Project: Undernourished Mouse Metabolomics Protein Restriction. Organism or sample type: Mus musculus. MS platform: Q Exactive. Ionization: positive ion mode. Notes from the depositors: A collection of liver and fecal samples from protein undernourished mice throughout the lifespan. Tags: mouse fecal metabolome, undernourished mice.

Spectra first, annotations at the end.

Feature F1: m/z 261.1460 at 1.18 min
mz[69.0702] = 6 <C5H9+>
mz[84.0449] = 4 <C4H6NO+>
mz[84.0812] = 33 <C5H10N+>
mz[85.0845] = 10
mz[86.0968] = 100 <C5H12N+>
mz[148.0612] = 15 <C5H10NO4+>
mz[261.1457] = 14 <precursor>
Feature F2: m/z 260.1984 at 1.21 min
mz[72.0812] = 19
mz[84.0812] = 100 <C5H10N+>
mz[86.0969] = 12 <C5H12N+>
mz[101.1077] = 5 <C5H13N2+>
mz[113.0603] = 4
mz[129.1028] = 8 <C6H13N2O+>
mz[143.1189] = 8
mz[147.1134] = 5 <C6H15N2O2+>
mz[171.1136] = 6
mz[243.1719] = 9
mz[260.1983] = 28 <precursor>
Feature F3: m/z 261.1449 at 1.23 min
mz[84.0443] = 5 <C4H6NO+>
mz[86.0964] = 100 <C5H12N+>
mz[130.0499] = 4 <C5H8NO3+>
mz[148.0605] = 18 <C5H10NO4+>
mz[261.1440] = 19 <precursor>
Feature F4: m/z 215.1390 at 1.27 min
mz[55.0545] = 5 <C4H7+>
mz[70.0651] = 100 <C4H8N+>
mz[72.0808] = 17 <C4H10N+>
mz[74.0964] = 7 <C4H12N+>
mz[83.0856] = 4 <C6H11+>
mz[116.0705] = 27 <C5H10NO2+ loss of C5H9NO>
mz[116.8902] = 4
mz[215.1385] = 22 <precursor>
Feature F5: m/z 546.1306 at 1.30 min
mz[57.0336] = 8 <C3H5O+>
mz[69.0334] = 62 <C4H5O+>
mz[71.0127] = 34 <C3H3O2+>
mz[73.0284] = 13 <C3H5O2+>
mz[81.0335] = 8 <C5H5O+>
mz[85.0283] = 49 <C4H5O2+>
mz[95.0128] = 12 <C5H3O2+>
mz[97.0284] = 100 <C5H5O2+>
mz[101.0236] = 11 <C4H5O3+>
mz[113.0233] = 43 <C5H5O3+>
mz[125.0232] = 7 <C6H5O3+>
mz[127.0388] = 8 <C6H7O3+>
mz[141.0182] = 60 <C6H5O4+>
mz[159.0284] = 17 <C6H7O5+>
mz[173.0437] = 8 <C7H9O5+>
mz[187.0235] = 99 <C7H7O6+>
mz[205.0342] = 18 <C7H9O7+>
mz[299.0396] = 10 <C12H11O9+>
mz[317.0509] = 9 <C12H13O10+>
mz[345.0444] = 23
mz[363.0557] = 26 <C13H15O12+>
mz[518.8444] = 8
Feature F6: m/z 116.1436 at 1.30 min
mz[70.0652] = 12
mz[72.0808] = 2 <C4H10N+ loss of C3H8>
mz[74.0964] = 40 <C4H12N+ loss of C3H6>
mz[74.9376] = 4
mz[88.0757] = 3
mz[98.0601] = 2
mz[98.0964] = 3
mz[116.1434] = 100 <precursor>
Feature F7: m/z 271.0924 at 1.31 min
mz[65.0391] = 4 <C5H5+>
mz[69.0698] = 5 <C5H9+>
mz[70.0287] = 12 <C3H4NO+>
mz[87.0552] = 12 <C3H7N2O+>
mz[93.0335] = 12 <C6H5O+>
mz[95.0493] = 29 <C6H7O+>
mz[95.0854] = 5 <C7H11+>
mz[111.0442] = 10 <C6H7O2+>
mz[121.0285] = 100 <C7H5O2+>
mz[133.0610] = 13 <C4H9N2O3+>
mz[137.0603] = 6 <C8H9O2+>
mz[236.0555] = 18 <C11H10NO5+ loss of H2O + NH3>
Feature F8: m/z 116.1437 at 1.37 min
mz[60.0445] = 2
mz[70.0652] = 13
mz[74.0965] = 41 <C4H12N+ loss of C3H6>
mz[74.9376] = 3
mz[75.0262] = 2
mz[98.0967] = 3
mz[116.1435] = 100 <precursor>
Feature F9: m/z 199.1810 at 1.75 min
mz[55.0545] = 7 <C4H7+>
mz[55.9346] = 8
mz[67.0544] = 5 <C5H7+>
mz[69.0700] = 9 <C5H9+>
mz[72.0445] = 12 <C3H6NO+>
mz[74.0965] = 100 <C4H12N+>
mz[83.0856] = 8 <C6H11+>
mz[93.0694] = 5 <C7H9+>
mz[97.0651] = 5 <C6H9O+>
mz[100.0758] = 23 <C5H10NO+ loss of C6H13N>
mz[111.9687] = 6
mz[128.9509] = 24
mz[135.9464] = 7
mz[146.9616] = 11
mz[153.0184] = 15
mz[157.9740] = 6
mz[199.1804] = 24 <precursor>
Feature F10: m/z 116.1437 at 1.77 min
mz[55.9348] = 2
mz[70.0654] = 11
mz[71.0490] = 2
mz[72.0811] = 3 <C4H10N+ loss of C3H8>
mz[74.0239] = 3
mz[74.0601] = 2
mz[74.0965] = 42 <C4H12N+ loss of C3H6>
mz[74.9375] = 4
mz[75.0013] = 2
mz[88.0757] = 3
mz[98.0965] = 5
mz[99.0439] = 2
mz[116.1436] = 100 <precursor>
Feature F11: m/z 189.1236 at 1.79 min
mz[75.0554] = 14 <C2H7N2O+>
mz[86.0965] = 100 <C5H12N+>
mz[100.0142] = 5
mz[100.9554] = 5
mz[107.9066] = 7
mz[132.1024] = 40 <C6H14NO2+ loss of C2H3NO>
mz[143.1180] = 52 <C7H15N2O+ loss of CH2O2>
Feature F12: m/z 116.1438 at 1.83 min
mz[69.0334] = 2
mz[70.0653] = 12
mz[71.0492] = 3
mz[72.0807] = 2 <C4H10N+ loss of C3H8>
mz[74.0602] = 2
mz[74.0966] = 46 <C4H12N+ loss of C3H6>
mz[74.9377] = 4
mz[80.9452] = 2
mz[88.0760] = 3
mz[98.0967] = 5
mz[116.1436] = 100 <precursor>
Feature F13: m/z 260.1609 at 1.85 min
mz[56.0497] = 8 <C3H6N+>
mz[69.0700] = 7 <C5H9+>
mz[83.0604] = 77 <C4H7N2+>
mz[84.0445] = 100 <C4H6NO+>
mz[86.0965] = 94 <C5H12N+>
mz[101.0711] = 13 <C4H9N2O+>
mz[113.0600] = 9 <C6H9O2+>
mz[129.0661] = 15 <C5H9N2O2+>
mz[132.1022] = 23 <C6H14NO2+>
mz[196.1443] = 16 <C10H18N3O+ loss of CH2O2 + H2O>
mz[197.1286] = 49 <C10H17N2O2+ loss of CH5NO2>
mz[242.1499] = 95 <C11H20N3O3+ loss of H2O>
mz[243.1341] = 57 <C11H19N2O4+ loss of NH3>
mz[260.1623] = 7 <precursor>
Feature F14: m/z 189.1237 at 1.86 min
mz[55.0546] = 7 <C4H7+>
mz[69.0702] = 8 <C5H9+>
mz[75.0553] = 13 <C2H7N2O+>
mz[86.0966] = 100 <C5H12N+>
mz[132.1018] = 24 <C6H14NO2+ loss of C2H3NO>
mz[143.1181] = 44 <C7H15N2O+ loss of CH2O2>
Feature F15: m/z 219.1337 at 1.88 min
mz[60.0447] = 100 <C2H6NO+>
mz[86.0966] = 80 <C5H12N+>
mz[128.1072] = 5 <C7H14NO+ loss of C2H5NO3>
mz[132.1022] = 53 <C6H14NO2+ loss of C3H5NO2>
mz[173.1287] = 42 <C8H17N2O2+ loss of CH2O2>
mz[201.1239] = 6 <C9H17N2O3+ loss of H2O>
mz[219.1346] = 22 <precursor>
Feature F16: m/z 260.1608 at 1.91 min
mz[56.0498] = 8 <C3H6N+>
mz[69.0700] = 8 <C5H9+>
mz[83.0604] = 85 <C4H7N2+>
mz[84.0445] = 100 <C4H6NO+>
mz[86.0965] = 89 <C5H12N+>
mz[101.0709] = 15 <C4H9N2O+>
mz[113.0598] = 8 <C6H9O2+>
mz[129.0662] = 12 <C5H9N2O2+>
mz[132.1021] = 23 <C6H14NO2+>
mz[157.1343] = 7 <C8H17N2O+>
mz[196.1449] = 16 <C10H18N3O+ loss of CH2O2 + H2O>
mz[197.1284] = 48 <C10H17N2O2+ loss of CH5NO2>
mz[225.1227] = 6 <C11H17N2O3+ loss of H2O + NH3>
mz[242.1498] = 88 <C11H20N3O3+ loss of H2O>
mz[243.1341] = 49 <C11H19N2O4+ loss of NH3>
mz[260.1615] = 8 <precursor>
Feature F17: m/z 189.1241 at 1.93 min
mz[69.0703] = 6 <C5H9+>
mz[75.0554] = 15 <C2H7N2O+>
mz[86.0967] = 100 <C5H12N+>
mz[132.1023] = 32 <C6H14NO2+ loss of C2H3NO>
mz[143.1184] = 43 <C7H15N2O+ loss of CH2O2>
mz[189.1234] = 4 <precursor>
Feature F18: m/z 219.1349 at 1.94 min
mz[60.0446] = 100 <C2H6NO+>
mz[86.0965] = 81 <C5H12N+>
mz[87.0555] = 6 <C3H7N2O+>
mz[128.1070] = 5 <C7H14NO+ loss of C2H5NO3>
mz[132.1020] = 61 <C6H14NO2+ loss of C3H5NO2>
mz[173.1286] = 41 <C8H17N2O2+ loss of CH2O2>
mz[201.1229] = 6 <C9H17N2O3+ loss of H2O>
mz[219.1339] = 23 <precursor>
Feature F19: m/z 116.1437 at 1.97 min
mz[70.0652] = 11
mz[71.0491] = 2
mz[72.0809] = 4 <C4H10N+ loss of C3H8>
mz[74.0965] = 45 <C4H12N+ loss of C3H6>
mz[74.9377] = 3
mz[80.9451] = 2
mz[88.0758] = 4
mz[98.0967] = 5
mz[116.1435] = 100 <precursor>
Feature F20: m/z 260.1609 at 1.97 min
mz[56.0499] = 6 <C3H6N+>
mz[69.0701] = 7 <C5H9+>
mz[83.0605] = 86 <C4H7N2+>
mz[84.0445] = 100 <C4H6NO+>
mz[86.0966] = 98 <C5H12N+>
mz[101.0711] = 12 <C4H9N2O+>
mz[113.0601] = 6 <C6H9O2+>
mz[129.0662] = 18 <C5H9N2O2+>
mz[132.1024] = 33 <C6H14NO2+>
mz[143.1183] = 5 <C7H15N2O+>
mz[157.1341] = 6 <C8H17N2O+>
mz[196.1450] = 15 <C10H18N3O+ loss of CH2O2 + H2O>
mz[197.1286] = 44 <C10H17N2O2+ loss of CH5NO2>
mz[242.1501] = 89 <C11H20N3O3+ loss of H2O>
mz[243.1344] = 57 <C11H19N2O4+ loss of NH3>
mz[260.1602] = 11 <precursor>
Feature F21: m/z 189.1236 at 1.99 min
mz[69.0698] = 6 <C5H9+>
mz[75.0554] = 11 <C2H7N2O+>
mz[86.0964] = 100 <C5H12N+>
mz[132.1020] = 38 <C6H14NO2+ loss of C2H3NO>
mz[143.1179] = 46 <C7H15N2O+ loss of CH2O2>
Feature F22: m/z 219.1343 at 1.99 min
mz[60.0445] = 100 <C2H6NO+>
mz[86.0963] = 81 <C5H12N+>
mz[87.0551] = 5 <C3H7N2O+>
mz[132.1017] = 60 <C6H14NO2+ loss of C3H5NO2>
mz[173.1282] = 43 <C8H17N2O2+ loss of CH2O2>
mz[201.1230] = 7 <C9H17N2O3+ loss of H2O>
mz[219.1333] = 22 <precursor>
Feature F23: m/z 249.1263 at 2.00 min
mz[55.0545] = 9 <C4H7+>
mz[56.0496] = 6 <C3H6N+>
mz[72.0806] = 100 <C4H10N+ valine immonium>
mz[86.0965] = 6 <C5H12N+>
mz[104.0523] = 8 <C4H10NS+>
mz[150.0579] = 21 <C5H12NO2S+ loss of C5H9NO>
mz[249.1252] = 10 <precursor>
Feature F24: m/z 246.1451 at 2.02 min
mz[69.0700] = 61 <C5H9+>
mz[70.0287] = 9 <C3H4NO+>
mz[85.0396] = 22 <C3H5N2O+>
mz[86.0964] = 77 <C5H12N+>
mz[87.0553] = 77 <C3H7N2O+>
mz[96.0808] = 10 <C6H10N+>
mz[98.0239] = 39 <C4H4NO2+>
mz[110.0237] = 48 <C5H4NO2+>
mz[113.1074] = 30 <C6H13N2+>
mz[124.0392] = 21 <C6H6NO2+>
mz[132.1018] = 29 <C6H14NO2+>
mz[141.1023] = 95 <C7H13N2O+>
mz[143.1180] = 16 <C7H15N2O+>
mz[155.1176] = 8 <C8H15N2O+ loss of C2H5NO3>
mz[166.0862] = 100 <C9H12NO2+ loss of CH8N2O2>
mz[183.1131] = 10 <C9H15N2O2+ loss of CH5NO2>
mz[187.1076] = 67 <C8H15N2O3+ loss of C2H5NO>
mz[200.1393] = 38 <C9H18N3O2+ loss of CH2O2>
mz[212.0917] = 97
mz[228.1336] = 9 <C10H18N3O3+ loss of H2O>
mz[229.1185] = 77 <C10H17N2O4+ loss of NH3>
mz[246.1445] = 22 <precursor>
Feature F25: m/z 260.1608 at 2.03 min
mz[56.0498] = 5 <C3H6N+>
mz[69.0701] = 8 <C5H9+>
mz[83.0605] = 71 <C4H7N2+>
mz[84.0446] = 85 <C4H6NO+>
mz[86.0965] = 100 <C5H12N+>
mz[101.0713] = 8 <C4H9N2O+>
mz[129.0664] = 16 <C5H9N2O2+>
mz[132.1022] = 25 <C6H14NO2+>
mz[143.1177] = 6 <C7H15N2O+>
mz[157.1333] = 5 <C8H17N2O+>
mz[196.1450] = 17 <C10H18N3O+ loss of CH2O2 + H2O>
mz[197.1291] = 39 <C10H17N2O2+ loss of CH5NO2>
mz[242.1503] = 87 <C11H20N3O3+ loss of H2O>
mz[243.1344] = 50 <C11H19N2O4+ loss of NH3>
mz[260.1601] = 8 <precursor>

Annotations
F1 (261.1460): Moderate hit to Leu-Glu, CC(C)CC(N)C(=O)NC(CCC(=O)O)C(=O)O; C11H20N2O5 as [M+H]+. The formula is firmer than the structure. Compound class: Organic acids and derivatives > Carboxylic acids and derivatives.
F2 (260.1984): H-Lys-Leu-OH, C12H25N3O3, [M+H]+, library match (level 2). SMILES C(CC(C)C)(NC(=O)C(N)CCCCN)C(=O)O Alternative with the same formula: Lysyl-Isoleucine (CCC(C)C(NC(=O)C(N)CCCCN)C(=O)O). Class: Organic acids and derivatives > Carboxylic acids and derivatives.
F3 (261.1449): C11H20N2O5, seen as [M+H]+. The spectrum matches Leu-Glu, C(=O)(NC(CCC(=O)O)C(=O)O)C(N)CC(C)C (MSI level 2). Ambiguous: Isoleucylglutamate (CCC(C)C(N)C(=O)NC(CCC(=O)O)C(=O)O) fits too. Class: Organic acids and derivatives > Carboxylic acids and derivatives.
F4 (215.1390): Ion C10H19N2O3+, likely [M+H]+ of C10H18N2O3; structure open. Class: Carboxylic acids and derivatives.
F5 (546.1306): Best ion formula, uncertain: C18H28NO18+. Class: Organooxygen compounds.
F6 (116.1436): Ion C7H18N+, likely [M+H]+ of C7H17N; structure open. Class: Organonitrogen compounds.
Structure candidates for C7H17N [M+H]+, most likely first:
- N,N-diethylpropan-2-amine, CCN(CC)C(C)C: 0.09
- N-methyl-N-propan-2-ylpropan-2-amine, CC(C)N(C)C(C)C: 0.08
- CCCN(CC)CC: 0.06
- methanidyl(dipropyl)azanium, [CH2-][NH+](CCC)CCC: 0.04
- something else: 0.73
F7 (271.0924): Ion C11H15N2O6+, likely [M+H]+ of C11H14N2O6; structure open. Class: Carboxylic acids and derivatives.
F8 (116.1437): Ion C7H18N+, likely [M+H]+ of C7H17N; structure open.
Structure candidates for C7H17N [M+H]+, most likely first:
- N,N-diethylpropan-2-amine, CCN(CC)C(C)C: 0.09
- N-methyl-N-propan-2-ylpropan-2-amine, CC(C)N(C)C(C)C: 0.08
- CCCN(CC)CC: 0.06
- methanidyl(dipropyl)azanium, [CH2-][NH+](CCC)CCC: 0.04
- something else: 0.73
F9 (199.1810): Ion C11H23N2O+, likely [M+H]+ of C11H22N2O; structure open. Class: Organic carbonic acids and derivatives.
Structure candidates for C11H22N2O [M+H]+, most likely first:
- 3-cyclohexyl-1,1-diethylurea, CCN(CC)C(=O)NC1CCCCC1: 0.31
- something else: 0.69
F10 (116.1437): Ion C7H18N+, likely [M+H]+ of C7H17N; structure open. Class: Organonitrogen compounds.
Structure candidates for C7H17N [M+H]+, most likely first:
- N,N-diethylpropan-2-amine, CCN(CC)C(C)C: 0.09
- N-methyl-N-propan-2-ylpropan-2-amine, CC(C)N(C)C(C)C: 0.08
- CCCN(CC)CC: 0.06
- methanidyl(dipropyl)azanium, [CH2-][NH+](CCC)CCC: 0.04
- something else: 0.73
F11 (189.1236): Ion C8H17N2O3+, likely [M+H]+ of C8H16N2O3; structure open. Class: Carboxylic acids and derivatives.
Structure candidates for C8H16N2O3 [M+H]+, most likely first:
- Gly-Ile, CCC(C)C(NC(=O)CN)C(=O)O: 0.15
- Gly-Leu, CC(C)CC(NC(=O)CN)C(=O)O: 0.12
- something else: 0.73
F12 (116.1438): Ion C7H18N+, likely [M+H]+ of C7H17N; structure open. Class: Organonitrogen compounds.
Structure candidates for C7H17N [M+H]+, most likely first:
- N,N-diethylpropan-2-amine, CCN(CC)C(C)C: 0.09
- N-methyl-N-propan-2-ylpropan-2-amine, CC(C)N(C)C(C)C: 0.08
- CCCN(CC)CC: 0.06
- methanidyl(dipropyl)azanium, [CH2-][NH+](CCC)CCC: 0.04
- something else: 0.73
F13 (260.1609): Ion C11H22N3O4+, likely [M+H]+ of C11H21N3O4; structure open. Class: Carboxylic acids and derivatives.
Structure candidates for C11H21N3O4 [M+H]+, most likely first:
- Gln-Ile, CCC(C)C(NC(=O)C(N)CCC(N)=O)C(=O)O: 0.10
- Gln-Leu, CC(C)CC(NC(=O)C(N)CCC(N)=O)C(=O)O: 0.06
- something else: 0.84
F14 (189.1237): Ion C8H17N2O3+, likely [M+H]+ of C8H16N2O3; structure open. Class: Carboxylic acids and derivatives.
Structure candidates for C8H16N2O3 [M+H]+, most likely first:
- Gly-Ile, CCC(C)C(NC(=O)CN)C(=O)O: 0.15
- Gly-Leu, CC(C)CC(NC(=O)CN)C(=O)O: 0.12
- something else: 0.73
F15 (219.1337): [M+H]+ of Serylleucine (C9H18N2O4); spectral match. CC(C)CC(NC(=O)C(N)CO)C(=O)O Stereochemistry is not determined. Belongs to Organic acids and derivatives / Carboxylic acids and derivatives.
F16 (260.1608): Ion C11H22N3O4+, likely [M+H]+ of C11H21N3O4; structure open.
Structure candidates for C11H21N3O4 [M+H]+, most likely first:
- Gln-Ile, CCC(C)C(NC(=O)C(N)CCC(N)=O)C(=O)O: 0.10
- Gln-Leu, CC(C)CC(NC(=O)C(N)CCC(N)=O)C(=O)O: 0.06
- something else: 0.84
F17 (189.1241): Ion C8H17N2O3+, likely [M+H]+ of C8H16N2O3; structure open. Class: Carboxylic acids and derivatives.
Structure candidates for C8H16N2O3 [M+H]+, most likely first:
- Gly-Ile, CCC(C)C(NC(=O)CN)C(=O)O: 0.16
- Gly-Leu, CC(C)CC(NC(=O)CN)C(=O)O: 0.12
- something else: 0.72
F18 (219.1349): [M+H]+, C9H18N2O4, CC(C)CC(NC(=O)C(N)CO)C(=O)O, Serylleucine [level 2] No standard was run, so an isomer is possible. Class: Carboxylic acids and derivatives.
F19 (116.1437): Ion C7H18N+, likely [M+H]+ of C7H17N; structure open. Class: Organonitrogen compounds.
Structure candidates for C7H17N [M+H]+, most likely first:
- N,N-diethylpropan-2-amine, CCN(CC)C(C)C: 0.09
- N-methyl-N-propan-2-ylpropan-2-amine, CC(C)N(C)C(C)C: 0.08
- CCCN(CC)CC: 0.06
- methanidyl(dipropyl)azanium, [CH2-][NH+](CCC)CCC: 0.04
- something else: 0.73
F20 (260.1609): Ion C11H22N3O4+, likely [M+H]+ of C11H21N3O4; structure open. Class: Carboxylic acids and derivatives.
Structure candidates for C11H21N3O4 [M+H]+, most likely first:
- Gln-Ile, CCC(C)C(NC(=O)C(N)CCC(N)=O)C(=O)O: 0.10
- Gln-Leu, CC(C)CC(NC(=O)C(N)CCC(N)=O)C(=O)O: 0.06
- something else: 0.84
F21 (189.1236): Ion C8H17N2O3+, likely [M+H]+ of C8H16N2O3; structure open.
Structure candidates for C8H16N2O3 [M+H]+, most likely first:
- Gly-Ile, CCC(C)C(NC(=O)CN)C(=O)O: 0.16
- Gly-Leu, CC(C)CC(NC(=O)CN)C(=O)O: 0.12
- something else: 0.72
F22 (219.1343): [M+H]+, C9H18N2O4, NC(CO)C(=O)NC(CC(C)C)C(=O)O, Serylleucine [level 2] A positional isomer or stereoisomer could give the same spectrum.
F23 (249.1263): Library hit: CSCCC(NC(=O)C(N)C(C)C)C(=O)O; C10H20N2O3S; [M+H]+. Belongs to Organic acids and derivatives > Carboxylic acids and derivatives.
F24 (246.1451): Ion C10H20N3O4+, likely [M+H]+ of C10H19N3O4; structure open. Class: Carboxylic acids and derivatives.
Structure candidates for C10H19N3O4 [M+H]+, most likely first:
- Asparaginyl-Isoleucine, CCC(C)C(NC(=O)C(N)CC(N)=O)C(=O)O: 0.18
- Asn-Leu, CC(C)CC(NC(=O)C(N)CC(N)=O)C(=O)O: 0.04
- something else: 0.78
F25 (260.1608): Ion C11H22N3O4+, likely [M+H]+ of C11H21N3O4; structure open. Class: Carboxylic acids and derivatives.
Structure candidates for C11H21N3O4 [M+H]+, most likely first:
- Gln-Ile, CCC(C)C(NC(=O)C(N)CCC(N)=O)C(=O)O: 0.10
- Gln-Leu, CC(C)CC(NC(=O)C(N)CCC(N)=O)C(=O)O: 0.06
- something else: 0.84
